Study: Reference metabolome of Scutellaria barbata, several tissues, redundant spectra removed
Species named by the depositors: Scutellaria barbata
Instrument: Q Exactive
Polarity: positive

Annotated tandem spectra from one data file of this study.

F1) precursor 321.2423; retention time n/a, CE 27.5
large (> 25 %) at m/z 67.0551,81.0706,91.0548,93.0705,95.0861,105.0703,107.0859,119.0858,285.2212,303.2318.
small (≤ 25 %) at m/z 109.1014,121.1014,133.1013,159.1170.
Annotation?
Composition C20H33O3+; not identified further. (p = 1.00).
Peaks: 303.2318: C20H31O2+ (loss of H2O); 285.2212: C20H29O+ (loss of 2 H2O); 159.1170: C12H15+; 133.1013: C10H13+; 121.1014: C9H13+; 119.0858: C9H11+; 109.1014: C8H13+; 107.0859: C8H11+; 105.0703: C8H9+; 95.0861: C7H11+; 93.0705: C7H9+; 91.0548: C7H7+; 81.0706: C6H9+; 67.0551: C5H7+

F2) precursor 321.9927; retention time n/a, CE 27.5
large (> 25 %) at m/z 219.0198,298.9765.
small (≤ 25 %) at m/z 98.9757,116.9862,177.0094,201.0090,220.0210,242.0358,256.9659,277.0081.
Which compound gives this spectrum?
No annotation.

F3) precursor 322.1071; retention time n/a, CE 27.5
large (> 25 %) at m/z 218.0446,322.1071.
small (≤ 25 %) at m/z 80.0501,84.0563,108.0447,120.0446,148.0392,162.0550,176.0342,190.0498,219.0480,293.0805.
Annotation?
Composition C19H16NO4+; not identified further. (p = 0.95).
Peaks: 322.1071: C19H16NO4+ precursor; 293.0805: C18H13O4+ (loss of CH3N); 218.0446: C11H8NO4+; 190.0498: C10H8NO3+; 176.0342: C9H6NO3+; 162.0550: C9H8NO2+; 108.0447: C6H6NO+; 80.0501: C5H6N+

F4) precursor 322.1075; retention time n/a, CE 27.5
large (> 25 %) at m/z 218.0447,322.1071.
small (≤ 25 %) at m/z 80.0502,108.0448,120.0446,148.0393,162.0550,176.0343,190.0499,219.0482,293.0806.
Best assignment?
Composition C19H16NO4+; not identified further. (p = 0.95).
Peaks: 322.1071: C19H16NO4+ precursor; 293.0806: C18H13O4+ (loss of CH3N); 218.0447: C11H8NO4+; 190.0499: C10H8NO3+; 176.0343: C9H6NO3+; 162.0550: C9H8NO2+; 108.0448: C6H6NO+; 80.0502: C5H6N+

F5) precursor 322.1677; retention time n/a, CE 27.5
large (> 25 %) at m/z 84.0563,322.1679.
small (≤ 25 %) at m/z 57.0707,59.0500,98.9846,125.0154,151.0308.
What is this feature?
Likely formula C17H24ClN3O ([M+H]+, ion C17H25ClN3O+). Class: Benzene and substituted derivatives. (p = 0.97).
Peaks: 322.1679: C17H25ClN3O+ precursor; 151.0308: C9H8Cl+; 125.0154: C7H6Cl+; 84.0563: C3H6N3+; 59.0500: C3H7O+; 57.0707: C4H9+

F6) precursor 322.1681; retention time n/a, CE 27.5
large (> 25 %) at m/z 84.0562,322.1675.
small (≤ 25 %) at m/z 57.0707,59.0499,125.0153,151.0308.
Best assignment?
Likely formula C17H24ClN3O ([M+H]+, ion C17H25ClN3O+). Class: Benzene and substituted derivatives. (p = 0.97).
Peaks: 322.1675: C17H25ClN3O+ precursor; 151.0308: C9H8Cl+; 125.0153: C7H6Cl+; 84.0562: C3H6N3+; 59.0499: C3H7O+; 57.0707: C4H9+

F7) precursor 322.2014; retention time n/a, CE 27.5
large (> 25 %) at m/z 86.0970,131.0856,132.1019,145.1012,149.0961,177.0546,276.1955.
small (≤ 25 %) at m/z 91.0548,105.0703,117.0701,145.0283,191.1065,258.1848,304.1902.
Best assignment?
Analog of JA-L-Ile (CCC=CCC1C(=O)CCC1CC(=O)NC(C(=O)O)C(C)CC); mass difference -2.0157, -H2. Formula C18H27NO4, [M+H]+. The link is tentative.
Peaks: 304.1902: C18H26NO3+ (loss of H2O); 276.1955: C17H26NO2+ (loss of CH2O2); 258.1848: C17H24NO+ (loss of CH2O2 + H2O); 191.1065: C12H15O2+; 149.0961: C10H13O+; 145.1012: C11H13+; 132.1019: C6H14NO2+; 131.0856: C10H11+; 117.0701: C9H9+; 105.0703: C8H9+; 91.0548: C7H7+; 86.0970: C5H12N+

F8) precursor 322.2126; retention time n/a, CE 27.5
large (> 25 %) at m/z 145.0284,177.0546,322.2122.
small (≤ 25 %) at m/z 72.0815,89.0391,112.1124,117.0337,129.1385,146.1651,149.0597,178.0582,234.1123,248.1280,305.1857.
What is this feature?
Likely formula C17H27N3O3 ([M+H]+, ion C17H28N3O3+). Class: Phenols. (p = 0.99).
Peaks: 322.2122: C17H28N3O3+ precursor; 305.1857: C17H25N2O3+ (loss of NH3); 248.1280: C14H18NO3+ (loss of C3H10N2); 234.1123: C13H16NO3+ (loss of C4H12N2); 177.0546: C10H9O3+; 149.0597: C9H9O2+; 146.1651: C7H20N3+; 145.0284: C9H5O2+; 117.0337: C8H5O+; 112.1124: C7H14N+; 89.0391: C7H5+; 72.0815: C4H10N+
Candidates for C17H27N3O3 [M+H]+, with the chance of each: COc1cc(C=CC(=O)NCCCCNCCCN)ccc1O 0.30; COc1cc(C=CC(=O)NCCCNCCCCN)ccc1O (in silico) 0.07; none of these 0.63

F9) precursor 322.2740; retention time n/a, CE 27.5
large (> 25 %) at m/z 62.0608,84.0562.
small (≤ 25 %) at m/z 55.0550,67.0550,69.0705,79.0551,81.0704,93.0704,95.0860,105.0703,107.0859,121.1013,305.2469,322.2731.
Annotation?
[M+H]+ of NAE 18:3, C20H35NO2 (rule-based lipid annotation).
Peaks: 322.2731: C20H36NO2+ precursor; 305.2469: C20H33O2+ (loss of NH3); 121.1013: C9H13+; 107.0859: C8H11+; 105.0703: C8H9+; 95.0860: C7H11+; 93.0704: C7H9+; 81.0704: C6H9+; 79.0551: C6H7+; 69.0705: C5H9+; 67.0550: C5H7+; 62.0608: C2H8NO+; 55.0550: C4H7+

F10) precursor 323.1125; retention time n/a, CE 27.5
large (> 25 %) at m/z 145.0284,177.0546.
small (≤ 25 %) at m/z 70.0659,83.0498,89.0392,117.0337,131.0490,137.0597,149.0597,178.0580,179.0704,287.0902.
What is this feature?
Composition C16H19O7+; not identified further. (p = 1.00).
Peaks: 177.0546: C10H9O3+; 149.0597: C9H9O2+; 145.0284: C9H5O2+; 137.0597: C8H9O2+; 131.0490: C9H7O+; 117.0337: C8H5O+; 89.0392: C7H5+

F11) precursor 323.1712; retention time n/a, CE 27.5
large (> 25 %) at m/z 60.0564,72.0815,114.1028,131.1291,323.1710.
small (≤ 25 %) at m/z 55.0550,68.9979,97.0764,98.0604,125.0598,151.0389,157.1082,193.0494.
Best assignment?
Likely formula C15H22N4O4 ([M+H]+, ion C15H23N4O4+). (p = 0.98).
Peaks: 323.1710: C15H23N4O4+ precursor; 193.0494: C10H9O4+; 151.0389: C8H7O3+; 131.1291: C5H15N4+; 125.0598: C7H9O2+; 114.1028: C5H12N3+; 98.0604: C5H8NO+; 97.0764: C5H9N2+; 72.0815: C4H10N+; 68.9979: C3HO2+

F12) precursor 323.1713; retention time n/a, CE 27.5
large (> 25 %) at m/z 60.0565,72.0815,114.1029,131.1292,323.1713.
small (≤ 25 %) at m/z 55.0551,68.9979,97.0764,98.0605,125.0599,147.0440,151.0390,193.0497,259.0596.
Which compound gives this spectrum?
Likely formula C15H22N4O4 ([M+H]+, ion C15H23N4O4+). (p = 0.98).
Peaks: 323.1713: C15H23N4O4+ precursor; 193.0497: C10H9O4+; 151.0390: C8H7O3+; 147.0440: C9H7O2+; 131.1292: C5H15N4+; 125.0599: C7H9O2+; 114.1029: C5H12N3+; 98.0605: C5H8NO+; 97.0764: C5H9N2+; 72.0815: C4H10N+

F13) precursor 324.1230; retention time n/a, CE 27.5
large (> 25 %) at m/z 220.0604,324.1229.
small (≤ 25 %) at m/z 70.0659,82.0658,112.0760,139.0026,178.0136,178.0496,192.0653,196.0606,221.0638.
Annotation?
Composition C19H18NO4+; not identified further. (p = 0.95).
Peaks: 324.1229: C19H18NO4+ precursor; 220.0604: C11H10NO4+; 192.0653: C10H10NO3+; 178.0496: C9H8NO3+; 82.0658: C5H8N+; 70.0659: C4H8N+

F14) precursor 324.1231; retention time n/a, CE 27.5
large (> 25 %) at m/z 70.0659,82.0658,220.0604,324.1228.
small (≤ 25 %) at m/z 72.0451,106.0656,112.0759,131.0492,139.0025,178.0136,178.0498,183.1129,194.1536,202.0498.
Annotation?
Composition C19H18NO4+; not identified further. (p = 0.95).
Peaks: 324.1228: C19H18NO4+ precursor; 220.0604: C11H10NO4+; 202.0498: C11H8NO3+; 178.0498: C9H8NO3+; 131.0492: C9H7O+; 112.0759: C6H10NO+; 106.0656: C7H8N+; 82.0658: C5H8N+; 72.0451: C3H6NO+; 70.0659: C4H8N+

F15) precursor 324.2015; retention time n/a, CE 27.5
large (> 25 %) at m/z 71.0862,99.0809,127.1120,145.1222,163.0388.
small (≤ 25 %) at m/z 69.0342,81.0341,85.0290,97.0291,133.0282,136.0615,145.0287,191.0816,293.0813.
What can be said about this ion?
Likely formula C14H26O7 ([M+NH4]+, ion C14H30NO7+). Class: Fatty Acyls. (p = 0.96).
Peaks: 163.0388: C9H7O3+; 145.1222: C8H17O2+; 145.0287: C9H5O2+; 133.0282: C8H5O2+; 127.1120: C8H15O+; 99.0809: C6H11O+; 97.0291: C5H5O2+; 85.0290: C4H5O2+; 81.0341: C5H5O+; 71.0862: C5H11+; 69.0342: C4H5O+
Candidates for C14H26O7 [M+NH4]+, with the chance of each: 1-(beta-d-glucopyranosyloxy)-3-octanone, CCCCCC(=O)CCOC1OC(CO)C(O)C(O)C1O 0.48; none of these 0.52

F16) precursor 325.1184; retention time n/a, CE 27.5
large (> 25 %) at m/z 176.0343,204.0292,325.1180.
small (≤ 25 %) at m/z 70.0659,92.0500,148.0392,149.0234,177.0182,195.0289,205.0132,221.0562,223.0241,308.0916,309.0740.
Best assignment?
Likely formula C18H16N2O4 ([M+H]+, ion C18H17N2O4+). (p = 0.84).
Peaks: 325.1180: C18H17N2O4+ precursor; 308.0916: C18H14NO4+ (loss of NH3); 221.0562: C10H9N2O4+; 204.0292: C10H6NO4+; 177.0182: C9H5O4+; 176.0343: C9H6NO3+; 148.0392: C8H6NO2+

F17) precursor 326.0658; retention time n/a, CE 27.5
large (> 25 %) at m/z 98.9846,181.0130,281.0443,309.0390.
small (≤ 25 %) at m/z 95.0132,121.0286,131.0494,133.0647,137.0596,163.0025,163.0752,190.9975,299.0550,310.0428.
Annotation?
Tentative composition C17H12NO6+. (p = 0.84).
Peaks: 309.0390: C17H9O6+ (loss of NH3); 299.0550: C16H11O6+ (loss of HCN); 281.0443: C16H9O5+ (loss of CH3NO); 181.0130: C8H5O5+; 131.0494: C9H7O+; 95.0132: C5H3O2+

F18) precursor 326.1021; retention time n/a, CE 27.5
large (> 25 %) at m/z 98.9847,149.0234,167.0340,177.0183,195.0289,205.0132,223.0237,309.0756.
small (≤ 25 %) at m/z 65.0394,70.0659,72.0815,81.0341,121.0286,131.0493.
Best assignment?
Tentative composition C18H16NO5+. (p = 0.84).
Peaks: 309.0756: C18H13O5+ (loss of NH3); 195.0289: C9H7O5+; 177.0183: C9H5O4+; 167.0340: C8H7O4+; 149.0234: C8H5O3+; 131.0493: C9H7O+; 121.0286: C7H5O2+; 81.0341: C5H5O+; 65.0394: C5H5+

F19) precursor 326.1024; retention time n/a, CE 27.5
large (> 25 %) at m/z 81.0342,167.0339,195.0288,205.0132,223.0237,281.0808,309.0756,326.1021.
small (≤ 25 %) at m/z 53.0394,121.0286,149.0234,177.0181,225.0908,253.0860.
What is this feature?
Tentative composition C18H16NO5+. (p = 0.84).
Peaks: 326.1021: C18H16NO5+ precursor; 309.0756: C18H13O5+ (loss of NH3); 281.0808: C17H13O4+ (loss of CH3NO); 253.0860: C16H13O3+ (loss of C2H3NO2); 225.0908: C15H13O2+; 195.0288: C9H7O5+; 177.0181: C9H5O4+; 167.0339: C8H7O4+; 149.0234: C8H5O3+; 121.0286: C7H5O2+; 81.0342: C5H5O+; 53.0394: C4H5+

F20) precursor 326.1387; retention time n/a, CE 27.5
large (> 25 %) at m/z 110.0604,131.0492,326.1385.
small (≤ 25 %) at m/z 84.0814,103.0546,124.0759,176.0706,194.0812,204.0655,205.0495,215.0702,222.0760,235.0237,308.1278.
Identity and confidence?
Composition C19H20NO4+; not identified further. (p = 0.95).
Peaks: 326.1385: C19H20NO4+ precursor; 308.1278: C19H18NO3+ (loss of H2O); 222.0760: C11H12NO4+; 215.0702: C13H11O3+; 205.0495: C11H9O4+; 204.0655: C11H10NO3+; 194.0812: C10H12NO3+; 176.0706: C10H10NO2+; 131.0492: C9H7O+; 124.0759: C7H10NO+; 110.0604: C6H8NO+; 103.0546: C8H7+; 84.0814: C5H10N+
